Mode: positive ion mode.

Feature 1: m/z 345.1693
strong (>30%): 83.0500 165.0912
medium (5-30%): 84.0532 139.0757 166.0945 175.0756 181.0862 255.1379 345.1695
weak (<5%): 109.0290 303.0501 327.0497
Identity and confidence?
The ion is C20H25O5+. (p = 1.00). tR 585 s.
Fragment ions: 345.1695 C20H25O5+ precursor | 255.1379 C17H19O2+ (loss of C3H6O3) | 181.0862 C10H13O3+ | 175.0756 C11H11O2+ | 165.0912 C10H13O2+ | 139.0757 C8H11O2+ | 109.0290 C6H5O2+ | 83.0500 C5H7O+

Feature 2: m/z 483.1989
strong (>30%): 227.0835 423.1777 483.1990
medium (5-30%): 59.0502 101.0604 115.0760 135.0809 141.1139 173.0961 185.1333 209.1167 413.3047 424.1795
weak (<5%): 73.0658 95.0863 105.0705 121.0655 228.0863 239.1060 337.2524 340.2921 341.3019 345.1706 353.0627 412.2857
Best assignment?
Likely formula C25H32O8 ([M+Na]+, ion C25H32NaO8+). Class: Benzene and substituted derivatives. Another ion of the same compound would help confirm this. (p = 0.91). tR 587 s.
Fragment ions: 483.1990 C25H32NaO8+ precursor | 423.1777 C23H28NaO6+ (loss of C2H4O2) | 353.0627 C17H14NaO7+ | 345.1706 C20H25O5+ | 239.1060 C14H16NaO2+ | 185.1333 C14H17+ | 173.0961 C12H13O+ | 135.0809 C9H11O+ | 121.0655 C8H9O+ | 115.0760 C6H11O2+ | 105.0705 C8H9+ | 101.0604 C5H9O2+ | 95.0863 C7H11+ | 73.0658 C4H9O+ | 59.0502 C3H7O+

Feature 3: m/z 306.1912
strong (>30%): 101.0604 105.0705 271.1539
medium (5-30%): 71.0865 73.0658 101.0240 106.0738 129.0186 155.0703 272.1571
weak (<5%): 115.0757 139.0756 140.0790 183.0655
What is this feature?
Likely formula C14H24O6 ([M+NH4]+, ion C14H28NO6+). (p = 0.98). tR 586 s.
Fragment ions: 271.1539 C14H23O5+ (loss of H2O + NH3) | 155.0703 C8H11O3+ | 139.0756 C8H11O2+ | 129.0186 C5H5O4+ | 115.0757 C6H11O2+ | 105.0705 C8H9+ | 101.0604 C5H9O2+ | 101.0240 C4H5O3+ | 73.0658 C4H9O+ | 71.0865 C5H11+

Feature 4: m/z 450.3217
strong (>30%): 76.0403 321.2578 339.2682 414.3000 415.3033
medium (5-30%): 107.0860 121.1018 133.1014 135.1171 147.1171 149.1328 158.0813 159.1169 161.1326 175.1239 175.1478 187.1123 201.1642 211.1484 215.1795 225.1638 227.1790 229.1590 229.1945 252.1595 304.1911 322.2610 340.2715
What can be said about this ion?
[M+H]+ of C26H43NO5. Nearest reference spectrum Glycoursodeoxycholic acid, CC(CCC(=O)NCC(=O)O)C1CCC2C3C(O)CC4CC(O)CCC4(C)C3CCC12C; the fit is partial, so an isomer is as likely. Could also be glycodeoxycholic acid (CC(CCC(=O)NCC(=O)O)C1CCC2C3CCC4CC(O)CCC4(C)C3CC(O)C12C). Class: Lipids and lipid-like molecules / Steroids and steroid derivatives. tR 585 s.
Fragment ions: 414.3000 C26H40NO3+ (loss of 2 H2O) | 339.2682 C24H35O+ | 321.2578 C24H33+ | 304.1911 C18H26NO3+ | 229.1590 C16H21O+ | 227.1790 C17H23+ | 225.1638 C17H21+ | 215.1795 C16H23+ | 211.1484 C16H19+ | 201.1642 C15H21+ | 175.1478 C13H19+ | 161.1326 C12H17+ | 159.1169 C12H15+ | 158.0813 C7H12NO3+ | 149.1328 C11H17+ | 147.1171 C11H15+ | 135.1171 C10H15+ | 133.1014 C10H13+ | 121.1018 C9H13+ | 107.0860 C8H11+ | 76.0403 C2H6NO2+

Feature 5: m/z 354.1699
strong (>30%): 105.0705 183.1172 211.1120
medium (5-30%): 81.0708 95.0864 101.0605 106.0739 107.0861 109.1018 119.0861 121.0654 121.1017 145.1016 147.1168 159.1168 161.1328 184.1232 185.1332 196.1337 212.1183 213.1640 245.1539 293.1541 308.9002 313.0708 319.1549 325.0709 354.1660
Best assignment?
The ion is C21H24NO4+. Another ion of the same compound would help confirm this. (p = 0.92). tR 587 s.
Fragment ions: 293.1541 C20H21O2+ (loss of CH3NO2) | 245.1539 C16H21O2+ | 213.1640 C16H21+ | 211.1120 C15H15O+ | 196.1337 C11H18NO2+ | 185.1332 C14H17+ | 183.1172 C14H15+ | 161.1328 C12H17+ | 159.1168 C12H15+ | 147.1168 C11H15+ | 145.1016 C11H13+ | 121.1017 C9H13+ | 121.0654 C8H9O+ | 119.0861 C9H11+ | 109.1018 C8H13+ | 107.0861 C8H11+ | 105.0705 C8H9+ | 101.0605 C5H9O2+ | 95.0864 C7H11+ | 81.0708 C6H9+

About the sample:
Source: Fusarium fujikuroi
Acquired on: Q Exactive
Material: culture extract
Medium: low-nitrogen ICI medium (6 mM NH4NO3)
Treatment: conditioned medium of R. solanacearum GMI1000 (ralsolamycin producer)
Project: Fusarium
MassIVE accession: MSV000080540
